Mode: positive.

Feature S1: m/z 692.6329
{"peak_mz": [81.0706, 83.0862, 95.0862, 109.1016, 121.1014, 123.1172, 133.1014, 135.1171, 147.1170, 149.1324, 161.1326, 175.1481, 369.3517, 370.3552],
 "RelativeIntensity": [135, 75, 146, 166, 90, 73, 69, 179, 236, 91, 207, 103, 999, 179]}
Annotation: cholesteryl ester; CE 20:3; C47H78O2; [M+NH4]+. Double-bond position and branching are not determined. RT = 17.0 min.
Peak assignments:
  81.0706 = C6H9+
  83.0862 = C6H11+
  95.0862 = C7H11+
  109.1016 = C8H13+
  121.1014 = C9H13+
  123.1172 = C9H15+
  133.1014 = C10H13+
  135.1171 = C10H15+
  147.1170 = C11H15+
  149.1324 = C11H17+
  161.1326 = C12H17+
  175.1481 = C13H19+
  369.3517 = C27H45+

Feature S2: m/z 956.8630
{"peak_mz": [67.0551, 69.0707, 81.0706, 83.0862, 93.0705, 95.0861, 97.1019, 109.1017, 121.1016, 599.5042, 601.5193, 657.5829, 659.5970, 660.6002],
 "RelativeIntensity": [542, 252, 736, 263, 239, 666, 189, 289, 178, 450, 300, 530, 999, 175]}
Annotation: The ion is C61H114NO6+. Likely class: Glycerolipids. (p = 1.00). RT = 17.1 min.
Peak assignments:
  67.0551 = C5H7+
  69.0707 = C5H9+
  81.0706 = C6H9+
  83.0862 = C6H11+
  93.0705 = C7H9+
  95.0861 = C7H11+
  97.1019 = C7H13+
  109.1017 = C8H13+
  121.1016 = C9H13+
  599.5042 = C39H67O4+
  601.5193 = C39H69O4+
  657.5829 = C43H77O4+
  659.5970 = C43H79O4+

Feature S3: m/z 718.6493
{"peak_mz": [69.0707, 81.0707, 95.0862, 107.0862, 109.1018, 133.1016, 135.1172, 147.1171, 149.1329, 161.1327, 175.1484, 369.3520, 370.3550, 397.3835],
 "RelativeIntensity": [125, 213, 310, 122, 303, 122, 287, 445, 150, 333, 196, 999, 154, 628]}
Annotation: cholesteryl ester; CE 22:4; C49H80O2; [M+NH4]+. RT = 17.0 min.
Peak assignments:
  69.0707 = C5H9+
  81.0707 = C6H9+
  95.0862 = C7H11+
  107.0862 = C8H11+
  109.1018 = C8H13+
  133.1016 = C10H13+
  135.1172 = C10H15+
  147.1171 = C11H15+
  149.1329 = C11H17+
  161.1327 = C12H17+
  175.1484 = C13H19+
  369.3520 = C27H45+
  397.3835 = C29H49+

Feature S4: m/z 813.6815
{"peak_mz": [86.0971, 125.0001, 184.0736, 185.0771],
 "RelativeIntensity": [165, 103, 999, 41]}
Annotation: SM 42:2;O2, C47H93N2O6P, [M+H]+; sphingomyelin by its class-specific fragments. RT = 17.0 min.
Peak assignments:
  86.0971 = C5H12N+

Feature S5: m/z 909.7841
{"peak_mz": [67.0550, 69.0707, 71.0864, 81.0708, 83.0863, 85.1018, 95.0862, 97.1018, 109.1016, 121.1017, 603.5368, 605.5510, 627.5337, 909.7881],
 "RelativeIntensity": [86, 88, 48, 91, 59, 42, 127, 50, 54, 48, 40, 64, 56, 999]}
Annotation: Likely formula C57H106O6 ([M+Na]+, ion C57H106NaO6+). (p = 0.93). RT = 17.0 min.
Peak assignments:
  67.0550 = C5H7+
  69.0707 = C5H9+
  71.0864 = C5H11+
  81.0708 = C6H9+
  83.0863 = C6H11+
  85.1018 = C6H13+
  95.0862 = C7H11+
  97.1018 = C7H13+
  109.1016 = C8H13+
  121.1017 = C9H13+
  909.7881 = precursor

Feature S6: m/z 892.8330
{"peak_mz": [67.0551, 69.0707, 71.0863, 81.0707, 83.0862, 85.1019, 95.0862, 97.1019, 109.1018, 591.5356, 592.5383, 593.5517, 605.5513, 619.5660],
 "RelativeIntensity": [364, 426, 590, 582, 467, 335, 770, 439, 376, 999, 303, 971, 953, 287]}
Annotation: The ion is C56H110NO6+. (p = 1.00). RT = 17.2 min.
Peak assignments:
  67.0551 = C5H7+
  69.0707 = C5H9+
  71.0863 = C5H11+
  81.0707 = C6H9+
  83.0862 = C6H11+
  85.1019 = C6H13+
  95.0862 = C7H11+
  97.1019 = C7H13+
  109.1018 = C8H13+
  591.5356 = C38H71O4+
  593.5517 = C38H73O4+
  605.5513 = C39H73O4+
  619.5660 = C40H75O4+

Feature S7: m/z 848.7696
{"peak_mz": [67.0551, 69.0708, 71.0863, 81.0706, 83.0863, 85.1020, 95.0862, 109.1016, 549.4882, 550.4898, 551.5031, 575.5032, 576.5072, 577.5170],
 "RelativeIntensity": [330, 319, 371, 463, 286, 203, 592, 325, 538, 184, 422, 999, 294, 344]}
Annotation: Lipid: TG 50:2 (C53H98O6, [M+NH4]+). RT = 17.1 min.
Peak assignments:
  67.0551 = C5H7+
  69.0708 = C5H9+
  71.0863 = C5H11+
  81.0706 = C6H9+
  83.0863 = C6H11+
  85.1020 = C6H13+
  95.0862 = C7H11+
  109.1016 = C8H13+
  549.4882 = C35H65O4+
  551.5031 = C35H67O4+
  575.5032 = C37H67O4+

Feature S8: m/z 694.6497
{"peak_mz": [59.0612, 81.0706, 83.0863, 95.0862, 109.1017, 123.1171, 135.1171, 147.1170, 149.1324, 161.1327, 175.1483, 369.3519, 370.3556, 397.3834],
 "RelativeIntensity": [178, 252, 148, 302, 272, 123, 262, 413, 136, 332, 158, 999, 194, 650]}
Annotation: CE 20:2, C47H80O2, [M+NH4]+; cholesteryl ester by its class-specific fragments. RT = 17.3 min.
Peak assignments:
  81.0706 = C6H9+
  83.0863 = C6H11+
  95.0862 = C7H11+
  109.1017 = C8H13+
  123.1171 = C9H15+
  135.1171 = C10H15+
  147.1170 = C11H15+
  149.1324 = C11H17+
  161.1327 = C12H17+
  175.1483 = C13H19+
  369.3519 = C27H45+
  397.3834 = C29H49+

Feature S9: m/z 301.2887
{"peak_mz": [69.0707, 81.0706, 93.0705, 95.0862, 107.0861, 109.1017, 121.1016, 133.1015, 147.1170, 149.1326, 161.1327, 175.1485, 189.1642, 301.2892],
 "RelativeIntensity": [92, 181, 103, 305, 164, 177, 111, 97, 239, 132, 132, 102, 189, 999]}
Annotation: The ion is C22H37+. (p = 0.97). RT = 17.0 min.
Peak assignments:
  69.0707 = C5H9+
  81.0706 = C6H9+
  93.0705 = C7H9+
  95.0862 = C7H11+
  107.0861 = C8H11+
  109.1017 = C8H13+
  121.1016 = C9H13+
  133.1015 = C10H13+
  147.1170 = C11H15+
  149.1326 = C11H17+
  161.1327 = C12H17+
  175.1485 = C13H19+
  189.1642 = C14H21+
  301.2892 = precursor

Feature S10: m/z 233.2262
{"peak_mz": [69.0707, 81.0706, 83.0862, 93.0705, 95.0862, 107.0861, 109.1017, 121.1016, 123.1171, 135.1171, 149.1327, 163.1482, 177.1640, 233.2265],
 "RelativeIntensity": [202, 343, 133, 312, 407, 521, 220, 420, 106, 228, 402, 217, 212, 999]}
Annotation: The ion is C17H29+. (p = 1.00). RT = 17.0 min.
Peak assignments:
  69.0707 = C5H9+
  81.0706 = C6H9+
  83.0862 = C6H11+
  93.0705 = C7H9+
  95.0862 = C7H11+
  107.0861 = C8H11+
  109.1017 = C8H13+
  121.1016 = C9H13+
  123.1171 = C9H15+
  135.1171 = C10H15+ loss of C7H14
  149.1327 = C11H17+ loss of C6H12
  163.1482 = C12H19+ loss of C5H10
  177.1640 = C13H21+ loss of C4H8
  233.2265 = precursor
Candidates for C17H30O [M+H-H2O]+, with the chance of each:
  0.11 heptadeca-7,9,12-trien-6-ol, CCCCC=CCC=CC=CC(O)CCCCC
  0.04 C=CCCCCCC(O)C=CC=CCCCCC (in silico)
  0.85 not listed

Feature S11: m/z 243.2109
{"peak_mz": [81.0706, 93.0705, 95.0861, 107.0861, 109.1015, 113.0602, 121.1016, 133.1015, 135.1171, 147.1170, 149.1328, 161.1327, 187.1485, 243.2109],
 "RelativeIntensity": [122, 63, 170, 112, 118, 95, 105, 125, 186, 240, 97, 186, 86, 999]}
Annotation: The ion is C18H27+. (p = 1.00). RT = 17.3 min.
Peak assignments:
  81.0706 = C6H9+
  93.0705 = C7H9+
  95.0861 = C7H11+
  107.0861 = C8H11+
  109.1015 = C8H13+
  121.1016 = C9H13+
  133.1015 = C10H13+
  135.1171 = C10H15+
  147.1170 = C11H15+ loss of C7H12
  149.1328 = C11H17+ loss of C7H10
  161.1327 = C12H17+ loss of C6H10
  187.1485 = C14H19+ loss of C4H8
  243.2109 = precursor

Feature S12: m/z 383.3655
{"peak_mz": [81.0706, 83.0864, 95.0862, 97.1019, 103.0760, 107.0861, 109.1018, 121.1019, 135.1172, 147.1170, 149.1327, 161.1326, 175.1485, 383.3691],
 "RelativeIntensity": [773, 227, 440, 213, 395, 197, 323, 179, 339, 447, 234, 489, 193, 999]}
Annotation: The ion is C28H47+. (p = 1.00). RT = 17.1 min.
Peak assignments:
  81.0706 = C6H9+
  83.0864 = C6H11+
  95.0862 = C7H11+
  97.1019 = C7H13+
  107.0861 = C8H11+
  109.1018 = C8H13+
  121.1019 = C9H13+
  135.1172 = C10H15+
  147.1170 = C11H15+
  149.1327 = C11H17+
  161.1326 = C12H17+
  175.1485 = C13H19+
  383.3691 = precursor
Candidates, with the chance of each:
  0.26 Campesterol, CC(C)C(C)CCC(C)C1CCC2C3CC=C4CC(O)CCC4(C)C3CCC12C as [M+H-H2O]+
  0.04 6alpha-hydroxycampestanol, CC(C)C(C)CCC(C)C1CCC2C3CC(O)C4CC(O)CCC4(C)C3CCC12C as [M+H-2H2O]+
  0.70 not listed

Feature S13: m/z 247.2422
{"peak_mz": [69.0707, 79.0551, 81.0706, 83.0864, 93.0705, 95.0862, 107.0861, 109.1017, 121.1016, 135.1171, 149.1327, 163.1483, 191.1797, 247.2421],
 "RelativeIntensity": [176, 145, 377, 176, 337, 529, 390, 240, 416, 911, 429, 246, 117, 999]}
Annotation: The ion is C18H31+. (p = 1.00). RT = 17.0 min.
Peak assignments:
  69.0707 = C5H9+
  79.0551 = C6H7+
  81.0706 = C6H9+
  83.0864 = C6H11+
  93.0705 = C7H9+
  95.0862 = C7H11+
  107.0861 = C8H11+
  109.1017 = C8H13+
  121.1016 = C9H13+
  135.1171 = C10H15+
  149.1327 = C11H17+ loss of C7H14
  163.1483 = C12H19+ loss of C6H12
  191.1797 = C14H23+ loss of C4H8
  247.2421 = precursor

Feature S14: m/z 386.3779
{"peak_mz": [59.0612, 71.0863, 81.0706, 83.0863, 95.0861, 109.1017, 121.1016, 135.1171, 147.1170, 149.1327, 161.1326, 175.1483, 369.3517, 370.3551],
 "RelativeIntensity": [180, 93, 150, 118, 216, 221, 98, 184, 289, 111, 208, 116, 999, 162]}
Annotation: The ion is C27H48N+. Likely class: Steroids and steroid derivatives. (p = 1.00). RT = 17.3 min.
Peak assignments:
  71.0863 = C5H11+
  81.0706 = C6H9+
  83.0863 = C6H11+
  95.0861 = C7H11+
  109.1017 = C8H13+
  121.1016 = C9H13+
  135.1171 = C10H15+
  147.1170 = C11H15+
  149.1327 = C11H17+
  161.1326 = C12H17+
  175.1483 = C13H19+
  369.3517 = C27H45+ loss of NH3

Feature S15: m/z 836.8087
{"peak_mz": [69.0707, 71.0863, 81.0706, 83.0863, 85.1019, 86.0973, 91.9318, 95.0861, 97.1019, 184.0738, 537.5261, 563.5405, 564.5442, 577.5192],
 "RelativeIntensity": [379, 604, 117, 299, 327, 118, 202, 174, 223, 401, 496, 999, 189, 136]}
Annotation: Level 4: C53H106NO5+. RT = 17.3 min.
Peak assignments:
  69.0707 = C5H9+
  71.0863 = C5H11+
  81.0706 = C6H9+
  83.0863 = C6H11+
  85.1019 = C6H13+
  86.0973 = C5H12N+
  95.0861 = C7H11+
  97.1019 = C7H13+
  537.5261 = C35H69O3+
  563.5405 = C37H71O3+

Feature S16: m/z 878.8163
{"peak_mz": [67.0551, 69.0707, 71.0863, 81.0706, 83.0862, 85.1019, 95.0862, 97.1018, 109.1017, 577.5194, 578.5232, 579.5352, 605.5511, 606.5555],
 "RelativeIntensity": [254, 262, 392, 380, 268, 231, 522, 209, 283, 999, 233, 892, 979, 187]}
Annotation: triacylglycerol; TG 52:1; C55H104O6; [M+NH4]+. RT = 17.0 min.
Peak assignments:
  67.0551 = C5H7+
  69.0707 = C5H9+
  71.0863 = C5H11+
  81.0706 = C6H9+
  83.0862 = C6H11+
  85.1019 = C6H13+
  95.0862 = C7H11+
  97.1018 = C7H13+
  109.1017 = C8H13+
  577.5194 = C37H69O4+
  579.5352 = C37H71O4+
  605.5511 = C39H73O4+

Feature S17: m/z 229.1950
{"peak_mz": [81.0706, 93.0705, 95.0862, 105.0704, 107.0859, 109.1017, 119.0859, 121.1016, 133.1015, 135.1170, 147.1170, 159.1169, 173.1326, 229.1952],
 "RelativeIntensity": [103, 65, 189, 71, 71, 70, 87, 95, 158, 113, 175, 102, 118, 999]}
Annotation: The ion is C17H25+. (p = 0.99). RT = 17.0 min.
Peak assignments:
  81.0706 = C6H9+
  93.0705 = C7H9+
  95.0862 = C7H11+
  105.0704 = C8H9+
  107.0859 = C8H11+
  109.1017 = C8H13+
  119.0859 = C9H11+
  121.1016 = C9H13+
  133.1015 = C10H13+ loss of C7H12
  135.1170 = C10H15+ loss of C7H10
  147.1170 = C11H15+ loss of C6H10
  159.1169 = C12H15+ loss of C5H10
  173.1326 = C13H17+ loss of C4H8
  229.1952 = precursor

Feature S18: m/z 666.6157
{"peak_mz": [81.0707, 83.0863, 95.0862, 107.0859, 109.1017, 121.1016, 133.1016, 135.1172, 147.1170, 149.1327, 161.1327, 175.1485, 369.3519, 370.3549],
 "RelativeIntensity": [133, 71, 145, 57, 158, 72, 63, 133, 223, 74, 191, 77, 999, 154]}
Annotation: cholesteryl ester; CE 18:2; C45H76O2; [M+NH4]+. RT = 17.1 min.
Peak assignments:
  81.0707 = C6H9+
  83.0863 = C6H11+
  95.0862 = C7H11+
  107.0859 = C8H11+
  109.1017 = C8H13+
  121.1016 = C9H13+
  133.1016 = C10H13+
  135.1172 = C10H15+
  147.1170 = C11H15+
  149.1327 = C11H17+
  161.1327 = C12H17+
  175.1485 = C13H19+
  369.3519 = C27H45+

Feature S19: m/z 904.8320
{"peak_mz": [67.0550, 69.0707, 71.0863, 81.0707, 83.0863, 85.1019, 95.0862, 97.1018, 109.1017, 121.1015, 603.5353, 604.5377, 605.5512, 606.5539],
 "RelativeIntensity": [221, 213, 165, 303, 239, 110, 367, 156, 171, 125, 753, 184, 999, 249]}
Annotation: Lipid: TG 54:2 (C57H106O6, [M+NH4]+). RT = 17.1 min.
Peak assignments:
  67.0550 = C5H7+
  69.0707 = C5H9+
  71.0863 = C5H11+
  81.0707 = C6H9+
  83.0863 = C6H11+
  85.1019 = C6H13+
  95.0862 = C7H11+
  97.1018 = C7H13+
  109.1017 = C8H13+
  121.1015 = C9H13+
  603.5353 = C39H71O4+
  605.5512 = C39H73O4+

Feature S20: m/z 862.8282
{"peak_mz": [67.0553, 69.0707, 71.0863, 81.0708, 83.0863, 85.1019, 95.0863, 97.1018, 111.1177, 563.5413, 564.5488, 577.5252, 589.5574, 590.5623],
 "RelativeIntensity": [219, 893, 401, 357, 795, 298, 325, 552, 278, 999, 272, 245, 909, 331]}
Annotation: Likely formula C55H104O5 ([M+NH4]+, ion C55H108NO5+). (p = 0.99). RT = 17.2 min.
Peak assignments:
  67.0553 = C5H7+
  69.0707 = C5H9+
  71.0863 = C5H11+
  81.0708 = C6H9+
  83.0863 = C6H11+
  85.1019 = C6H13+
  95.0863 = C7H11+
  97.1018 = C7H13+
  111.1177 = C8H15+
  563.5413 = C37H71O3+
  577.5252 = C37H69O4+
  589.5574 = C39H73O3+

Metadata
Organism or sample type: Homo sapiens
Acquired on: Q-Exactive
Preparation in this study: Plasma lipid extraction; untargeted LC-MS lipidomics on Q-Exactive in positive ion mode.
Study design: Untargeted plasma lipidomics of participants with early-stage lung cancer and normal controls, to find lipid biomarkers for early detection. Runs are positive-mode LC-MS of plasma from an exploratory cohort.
Method: positive mode LC-MS, Q-Exactive
Material: plasma
Clinical group: early-stage lung cancer
Project: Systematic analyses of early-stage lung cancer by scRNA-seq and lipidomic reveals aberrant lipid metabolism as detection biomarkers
